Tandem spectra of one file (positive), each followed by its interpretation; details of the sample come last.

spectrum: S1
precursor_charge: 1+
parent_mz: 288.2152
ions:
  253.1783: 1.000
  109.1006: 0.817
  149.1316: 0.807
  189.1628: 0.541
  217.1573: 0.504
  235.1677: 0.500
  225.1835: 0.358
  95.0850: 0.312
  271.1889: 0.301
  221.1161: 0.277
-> Composition C15H30NO4+; not identified further. Elutes at 7.2 min.
Peak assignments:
- m/z 271.1889 C15H27O4+ loss of NH3
- m/z 253.1783 C15H25O3+ loss of H2O + NH3
- m/z 235.1677 C15H23O2+ loss of 2 H2O + NH3
- m/z 225.1835 C14H25O2+ loss of CH5NO2
- m/z 217.1573 C15H21O+ loss of H9NO3
- m/z 189.1628 C14H21+ loss of CH9NO4
- m/z 149.1316 C11H17+ loss of C4H13NO4
- m/z 109.1006 C8H13+ loss of C7H17NO4
- m/z 95.0850 C7H11+ loss of C8H19NO4

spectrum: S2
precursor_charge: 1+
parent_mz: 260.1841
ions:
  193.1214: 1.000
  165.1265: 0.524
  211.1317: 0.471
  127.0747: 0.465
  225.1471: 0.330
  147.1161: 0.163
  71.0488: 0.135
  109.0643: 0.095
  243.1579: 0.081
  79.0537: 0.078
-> Composition C13H26NO4+; not identified further. Elutes at 7.3 min.
Peak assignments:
- m/z 243.1579 C13H23O4+ loss of NH3
- m/z 225.1471 C13H21O3+ loss of H2O + NH3
- m/z 211.1317 C12H19O3+ loss of CH7NO
- m/z 193.1214 C12H17O2+ loss of CH9NO2
- m/z 165.1265 C11H17O+ loss of C2H9NO3
- m/z 147.1161 C11H15+ loss of C2H11NO4
- m/z 127.0747 C7H11O2+ loss of C6H15NO2
- m/z 109.0643 C7H9O+ loss of C6H17NO3
- m/z 79.0537 C6H7+ loss of C7H19NO4
- m/z 71.0488 C4H7O+ loss of C9H19NO3

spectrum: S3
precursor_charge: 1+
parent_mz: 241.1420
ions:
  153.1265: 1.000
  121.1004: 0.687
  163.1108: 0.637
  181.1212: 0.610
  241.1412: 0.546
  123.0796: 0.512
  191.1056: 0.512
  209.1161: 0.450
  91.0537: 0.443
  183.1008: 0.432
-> Composition C13H21O4+; not identified further. Elutes at 7.3 min.
Peak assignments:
- m/z 241.1412 C13H21O4+ (precursor)
- m/z 209.1161 C12H17O3+ loss of CH4O
- m/z 191.1056 C12H15O2+ loss of CH6O2
- m/z 183.1008 C10H15O3+ loss of C3H6O
- m/z 181.1212 C11H17O2+ loss of C2H4O2
- m/z 163.1108 C11H15O+ loss of C2H6O3
- m/z 153.1265 C10H17O+ loss of C3H4O3
- m/z 123.0796 C8H11O+ loss of C5H10O3
- m/z 91.0537 C7H7+ loss of C6H14O4

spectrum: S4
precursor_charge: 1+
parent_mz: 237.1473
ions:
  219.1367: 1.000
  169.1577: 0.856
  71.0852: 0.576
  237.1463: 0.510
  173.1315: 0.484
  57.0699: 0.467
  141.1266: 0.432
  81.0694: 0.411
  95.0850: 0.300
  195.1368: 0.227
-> Composition C14H21O3+; not identified further. Elutes at 7.3 min.
Peak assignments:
- m/z 237.1463 C14H21O3+ (precursor)
- m/z 219.1367 C14H19O2+ loss of H2O
- m/z 195.1368 C12H19O2+ loss of C2H2O
- m/z 173.1315 C13H17+ loss of CH2O2 + H2O
- m/z 141.1266 C9H17O+ loss of C5H4O2
- m/z 95.0850 C7H11+ loss of C7H10O3
- m/z 81.0694 C6H9+ loss of C8H12O3
- m/z 71.0852 C5H11+ loss of C9H10O3
- m/z 57.0699 C4H9+ loss of C10H12O3

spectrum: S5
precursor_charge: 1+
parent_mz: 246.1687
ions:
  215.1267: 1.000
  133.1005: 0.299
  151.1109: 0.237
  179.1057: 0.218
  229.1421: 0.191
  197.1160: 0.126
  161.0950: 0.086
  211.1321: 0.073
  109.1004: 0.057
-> Composition C12H24NO4+; not identified further. Elutes at 7.3 min.
Peak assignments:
- m/z 229.1421 C12H21O4+ loss of NH3
- m/z 215.1267 C11H19O4+ loss of CH5N
- m/z 211.1321 C12H19O3+ loss of H2O + NH3
- m/z 197.1160 C11H17O3+ loss of CH7NO
- m/z 179.1057 C11H15O2+ loss of CH9NO2
- m/z 161.0950 C11H13O+ loss of CH11NO3
- m/z 151.1109 C10H15O+ loss of C2H9NO3
- m/z 133.1005 C10H13+ loss of C2H11NO4
- m/z 109.1004 C8H13+ loss of C4H11NO4

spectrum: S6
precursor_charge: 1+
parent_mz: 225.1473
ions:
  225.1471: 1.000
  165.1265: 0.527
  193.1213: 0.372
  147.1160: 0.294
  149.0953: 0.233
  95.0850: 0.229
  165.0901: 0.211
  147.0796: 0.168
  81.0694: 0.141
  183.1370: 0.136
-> Composition C13H21O3+; not identified further. Co-elutes with S2, which gives this ion as a fragment: possibly formed in the source. Elutes at 7.3 min.
Peak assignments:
- m/z 225.1471 C13H21O3+ (precursor)
- m/z 193.1213 C12H17O2+ loss of CH4O
- m/z 183.1370 C11H19O2+ loss of C2H2O
- m/z 165.1265 C11H17O+ loss of C2H4O2
- m/z 165.0901 C10H13O2+ loss of C3H8O
- m/z 149.0953 C10H13O+ loss of C3H8O2
- m/z 147.1160 C11H15+ loss of C2H6O3
- m/z 147.0796 C10H11O+ loss of C3H10O2
- m/z 95.0850 C7H11+ loss of C6H10O3
- m/z 81.0694 C6H9+ loss of C7H12O3

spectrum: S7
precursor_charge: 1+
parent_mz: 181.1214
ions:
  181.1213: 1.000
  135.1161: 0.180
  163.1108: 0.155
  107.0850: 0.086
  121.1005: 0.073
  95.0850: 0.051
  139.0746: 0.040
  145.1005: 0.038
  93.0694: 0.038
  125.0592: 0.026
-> Neutral formula C11H16O2 ([M+H]+); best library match Dihydroactinidiolide, SMILES CC1(C)CCCC2(C)OC(=O)C=C12. Co-elutes with S3, which gives this ion as a fragment: possibly formed in the source. Elutes at 7.3 min.
Peak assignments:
- m/z 181.1213 C11H17O2+ (precursor)
- m/z 163.1108 C11H15O+ loss of H2O
- m/z 145.1005 C11H13+ loss of 2 H2O
- m/z 139.0746 C8H11O2+ loss of C3H6
- m/z 135.1161 C10H15+ loss of CH2O2
- m/z 125.0592 C7H9O2+ loss of C4H8
- m/z 107.0850 C8H11+ loss of C3H6O2
- m/z 95.0850 C7H11+ loss of C4H6O2
- m/z 93.0694 C7H9+ loss of C4H8O2

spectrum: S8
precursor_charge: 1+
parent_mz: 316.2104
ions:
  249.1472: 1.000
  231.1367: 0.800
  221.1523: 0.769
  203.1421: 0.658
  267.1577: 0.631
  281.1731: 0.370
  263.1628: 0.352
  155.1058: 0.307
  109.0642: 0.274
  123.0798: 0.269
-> Composition C16H30NO5+; not identified further. Elutes at 7.3 min.
Peak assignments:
- m/z 281.1731 C16H25O4+ loss of H2O + NH3
- m/z 267.1577 C15H23O4+ loss of CH7NO
- m/z 263.1628 C16H23O3+ loss of 2 H2O + NH3
- m/z 249.1472 C15H21O3+ loss of CH9NO2
- m/z 231.1367 C15H19O2+ loss of CH11NO3
- m/z 221.1523 C14H21O2+ loss of C2H9NO3
- m/z 203.1421 C14H19O+ loss of C2H11NO4
- m/z 155.1058 C9H15O2+ loss of C7H15NO3
- m/z 123.0798 C8H11O+ loss of C8H19NO4
- m/z 109.0642 C7H9O+

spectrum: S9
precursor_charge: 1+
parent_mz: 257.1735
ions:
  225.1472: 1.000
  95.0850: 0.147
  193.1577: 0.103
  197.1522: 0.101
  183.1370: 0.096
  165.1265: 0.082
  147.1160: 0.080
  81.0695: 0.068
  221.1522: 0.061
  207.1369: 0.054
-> Likely formula C14H24O4 ([M+H]+, ion C14H25O4+). Elutes at 7.3 min.
Peak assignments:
- m/z 225.1472 C13H21O3+ loss of CH4O
- m/z 221.1522 C14H21O2+ loss of 2 H2O
- m/z 207.1369 C13H19O2+ loss of CH6O2
- m/z 197.1522 C12H21O2+ loss of C2H4O2
- m/z 193.1577 C13H21O+ loss of CH2O2 + H2O
- m/z 183.1370 C11H19O2+ loss of C3H6O2
- m/z 165.1265 C11H17O+ loss of C3H8O3
- m/z 147.1160 C11H15+ loss of C3H10O4
- m/z 95.0850 C7H11+ loss of C7H14O4
- m/z 81.0695 C6H9+ loss of C8H16O4

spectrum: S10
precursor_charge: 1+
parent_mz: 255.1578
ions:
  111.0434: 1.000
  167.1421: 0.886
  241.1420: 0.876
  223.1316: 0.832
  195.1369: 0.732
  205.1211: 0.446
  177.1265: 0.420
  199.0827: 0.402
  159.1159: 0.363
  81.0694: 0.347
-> Composition C14H23O4+; not identified further. Elutes at 7.3 min.
Peak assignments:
- m/z 241.1420 C13H21O4+ loss of CH2
- m/z 223.1316 C13H19O3+ loss of CH4O
- m/z 205.1211 C13H17O2+ loss of CH6O2
- m/z 195.1369 C12H19O2+ loss of C2H4O2
- m/z 177.1265 C12H17O+ loss of C2H6O3
- m/z 167.1421 C11H19O+ loss of C3H4O3
- m/z 159.1159 C12H15+ loss of C2H8O4
- m/z 111.0434 C6H7O2+ loss of C8H16O2
- m/z 81.0694 C6H9+ loss of C8H14O4

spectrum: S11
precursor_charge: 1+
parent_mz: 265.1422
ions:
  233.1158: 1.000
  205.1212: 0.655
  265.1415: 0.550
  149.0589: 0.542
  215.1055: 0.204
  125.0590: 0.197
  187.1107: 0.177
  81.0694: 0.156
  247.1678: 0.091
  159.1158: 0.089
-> Composition C15H21O4+; not identified further. Elutes at 7.3 min.
Peak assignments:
- m/z 265.1415 C15H21O4+ (precursor)
- m/z 233.1158 C14H17O3+ loss of CH4O
- m/z 215.1055 C14H15O2+ loss of CH6O2
- m/z 205.1212 C13H17O2+ loss of C2H4O2
- m/z 187.1107 C13H15O+ loss of C2H6O3
- m/z 159.1158 C12H15+ loss of C3H6O4
- m/z 149.0589 C9H9O2+ loss of C6H12O2
- m/z 125.0590 C7H9O2+ loss of C8H12O2
- m/z 81.0694 C6H9+ loss of C9H12O4

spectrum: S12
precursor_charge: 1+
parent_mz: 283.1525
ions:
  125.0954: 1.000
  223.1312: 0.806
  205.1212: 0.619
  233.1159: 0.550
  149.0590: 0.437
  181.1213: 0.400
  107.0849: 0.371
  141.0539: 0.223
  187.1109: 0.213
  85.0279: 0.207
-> Composition C15H23O5+; not identified further. Elutes at 7.3 min.
Peak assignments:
- m/z 233.1159 C14H17O3+ loss of CH6O2
- m/z 223.1312 C13H19O3+ loss of C2H4O2
- m/z 205.1212 C13H17O2+ loss of C2H6O3
- m/z 187.1109 C13H15O+ loss of C2H8O4
- m/z 181.1213 C11H17O2+ loss of C4H6O3
- m/z 149.0590 C9H9O2+ loss of C6H14O3
- m/z 141.0539 C7H9O3+ loss of C8H14O2
- m/z 125.0954 C8H13O+ loss of C7H10O4
- m/z 107.0849 C8H11+ loss of C7H12O5
- m/z 85.0279 C4H5O2+ loss of C11H18O3

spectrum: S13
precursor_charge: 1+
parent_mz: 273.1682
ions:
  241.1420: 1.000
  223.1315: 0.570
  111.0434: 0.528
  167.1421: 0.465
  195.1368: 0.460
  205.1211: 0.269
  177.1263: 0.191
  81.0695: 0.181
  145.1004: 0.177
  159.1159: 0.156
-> Likely formula C14H24O5 ([M+H]+, ion C14H25O5+). Elutes at 7.3 min.
Peak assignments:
- m/z 241.1420 C13H21O4+ loss of CH4O
- m/z 223.1315 C13H19O3+ loss of CH6O2
- m/z 205.1211 C13H17O2+ loss of CH8O3
- m/z 195.1368 C12H19O2+ loss of C2H6O3
- m/z 177.1263 C12H17O+ loss of C2H8O4
- m/z 167.1421 C11H19O+ loss of C3H6O4
- m/z 159.1159 C12H15+ loss of C2H10O5
- m/z 145.1004 C11H13+ loss of C3H12O5
- m/z 111.0434 C6H7O2+ loss of C8H18O3
- m/z 81.0695 C6H9+ loss of C8H16O5

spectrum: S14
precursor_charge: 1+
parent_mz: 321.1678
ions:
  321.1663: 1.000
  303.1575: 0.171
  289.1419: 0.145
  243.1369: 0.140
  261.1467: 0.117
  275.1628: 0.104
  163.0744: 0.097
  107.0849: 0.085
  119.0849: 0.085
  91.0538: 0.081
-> Composition C18H25O5+; not identified further. Elutes at 7.3 min.
Peak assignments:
- m/z 321.1663 C18H25O5+ (precursor)
- m/z 303.1575 C18H23O4+ loss of H2O
- m/z 289.1419 C17H21O4+ loss of CH4O
- m/z 275.1628 C17H23O3+ loss of CH2O2
- m/z 261.1467 C16H21O3+ loss of C2H4O2
- m/z 243.1369 C16H19O2+ loss of C2H6O3
- m/z 163.0744 C10H11O2+ loss of C8H14O3
- m/z 119.0849 C9H11+
- m/z 107.0849 C8H11+
- m/z 91.0538 C7H7+

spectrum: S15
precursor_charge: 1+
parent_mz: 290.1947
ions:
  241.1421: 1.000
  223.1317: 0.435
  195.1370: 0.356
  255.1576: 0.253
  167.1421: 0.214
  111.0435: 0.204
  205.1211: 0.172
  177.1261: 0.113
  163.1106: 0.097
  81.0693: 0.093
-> Composition C14H28NO5+; not identified further. Elutes at 7.3 min.
Peak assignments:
- m/z 255.1576 C14H23O4+ loss of H2O + NH3
- m/z 241.1421 C13H21O4+ loss of CH7NO
- m/z 223.1317 C13H19O3+ loss of CH9NO2
- m/z 205.1211 C13H17O2+ loss of CH11NO3
- m/z 195.1370 C12H19O2+ loss of C2H9NO3
- m/z 177.1261 C12H17O+ loss of C2H11NO4
- m/z 167.1421 C11H19O+ loss of C3H9NO4
- m/z 163.1106 C11H15O+ loss of C3H13NO4
- m/z 111.0435 C6H7O2+ loss of C8H21NO3
- m/z 81.0693 C6H9+

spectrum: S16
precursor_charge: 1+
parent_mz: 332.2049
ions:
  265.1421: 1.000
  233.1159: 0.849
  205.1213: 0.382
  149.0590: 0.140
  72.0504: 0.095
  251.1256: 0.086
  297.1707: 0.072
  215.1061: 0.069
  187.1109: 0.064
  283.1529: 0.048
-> Likely formula C16H26O6 ([M+NH4]+, ion C16H30NO6+). Elutes at 7.3 min.
Peak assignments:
- m/z 283.1529 C15H23O5+ loss of CH7NO
- m/z 265.1421 C15H21O4+ loss of CH9NO2
- m/z 251.1256 C14H19O4+ loss of C2H11NO2
- m/z 233.1159 C14H17O3+ loss of C2H13NO3
- m/z 215.1061 C14H15O2+ loss of C2H15NO4
- m/z 205.1213 C13H17O2+ loss of C3H13NO4
- m/z 187.1109 C13H15O+ loss of C3H15NO5
- m/z 149.0590 C9H9O2+ loss of C7H21NO4

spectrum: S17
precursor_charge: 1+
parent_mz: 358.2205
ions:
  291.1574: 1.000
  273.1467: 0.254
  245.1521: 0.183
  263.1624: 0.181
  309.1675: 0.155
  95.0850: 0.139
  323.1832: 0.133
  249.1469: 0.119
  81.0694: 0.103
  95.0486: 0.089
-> Composition C18H32NO6+; not identified further. Elutes at 7.3 min.
Peak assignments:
- m/z 323.1832 C18H27O5+ loss of H2O + NH3
- m/z 309.1675 C17H25O5+ loss of CH7NO
- m/z 291.1574 C17H23O4+ loss of CH9NO2
- m/z 273.1467 C17H21O3+ loss of CH11NO3
- m/z 263.1624 C16H23O3+ loss of C2H9NO3
- m/z 249.1469 C15H21O3+ loss of C3H11NO3
- m/z 245.1521 C16H21O2+ loss of C2H11NO4
- m/z 95.0850 C7H11+
- m/z 95.0486 C6H7O+
- m/z 81.0694 C6H9+

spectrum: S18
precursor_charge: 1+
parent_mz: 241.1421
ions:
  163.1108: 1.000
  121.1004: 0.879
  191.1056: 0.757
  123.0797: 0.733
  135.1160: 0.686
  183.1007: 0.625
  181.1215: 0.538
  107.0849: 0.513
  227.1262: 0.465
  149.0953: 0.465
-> Composition C13H21O4+; not identified further. Co-elutes with S13, which gives this ion as a fragment: possibly formed in the source. Elutes at 7.4 min.
Peak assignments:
- m/z 227.1262 C12H19O4+ loss of CH2
- m/z 191.1056 C12H15O2+ loss of CH6O2
- m/z 183.1007 C10H15O3+ loss of C3H6O
- m/z 181.1215 C11H17O2+ loss of C2H4O2
- m/z 163.1108 C11H15O+ loss of C2H6O3
- m/z 149.0953 C10H13O+ loss of C3H8O3
- m/z 135.1160 C10H15+ loss of C3H6O4
- m/z 123.0797 C8H11O+ loss of C5H10O3
- m/z 107.0849 C8H11+ loss of C5H10O4

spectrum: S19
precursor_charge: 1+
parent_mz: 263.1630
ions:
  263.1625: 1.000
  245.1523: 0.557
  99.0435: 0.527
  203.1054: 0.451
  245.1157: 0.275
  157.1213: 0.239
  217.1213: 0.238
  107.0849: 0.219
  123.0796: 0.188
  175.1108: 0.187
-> Composition C16H23O3+; not identified further. Elutes at 7.4 min.
Peak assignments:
- m/z 263.1625 C16H23O3+ (precursor)
- m/z 245.1523 C16H21O2+ loss of H2O
- m/z 217.1213 C14H17O2+ loss of C2H6O
- m/z 203.1054 C13H15O2+ loss of C3H8O
- m/z 175.1108 C12H15O+ loss of C4H8O2
- m/z 157.1213 C9H17O2+ loss of C7H6O
- m/z 123.0796 C8H11O+ loss of C8H12O2
- m/z 107.0849 C8H11+ loss of C8H12O3
- m/z 99.0435 C5H7O2+ loss of C11H16O

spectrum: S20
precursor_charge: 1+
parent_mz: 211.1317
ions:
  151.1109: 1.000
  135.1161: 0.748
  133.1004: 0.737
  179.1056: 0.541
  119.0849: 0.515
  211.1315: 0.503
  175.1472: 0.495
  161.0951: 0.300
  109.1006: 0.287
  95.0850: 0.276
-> Composition C12H19O3+; not identified further. Elutes at 7.4 min.
Peak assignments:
- m/z 211.1315 C12H19O3+ (precursor)
- m/z 179.1056 C11H15O2+ loss of CH4O
- m/z 161.0951 C11H13O+ loss of CH6O2
- m/z 151.1109 C10H15O+ loss of C2H4O2
- m/z 135.1161 C10H15+ loss of C2H4O3
- m/z 133.1004 C10H13+ loss of C2H6O3
- m/z 119.0849 C9H11+ loss of C3H8O3
- m/z 109.1006 C8H13+ loss of C4H6O3
- m/z 95.0850 C7H11+ loss of C5H8O3

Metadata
Listed for the study as a whole: environmental samples, Synechococcus
MS platform: Q Exactive Plus
Preparation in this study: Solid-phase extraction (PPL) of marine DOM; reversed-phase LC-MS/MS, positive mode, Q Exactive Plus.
Method: positive mode MS2, Q Exactive Plus
Material: marine dissolved organic matter mixed with algal extract
Title: DOM Inter-Laboratory-LCMS-2021-Lab030
Keywords: DOM, Interlab study
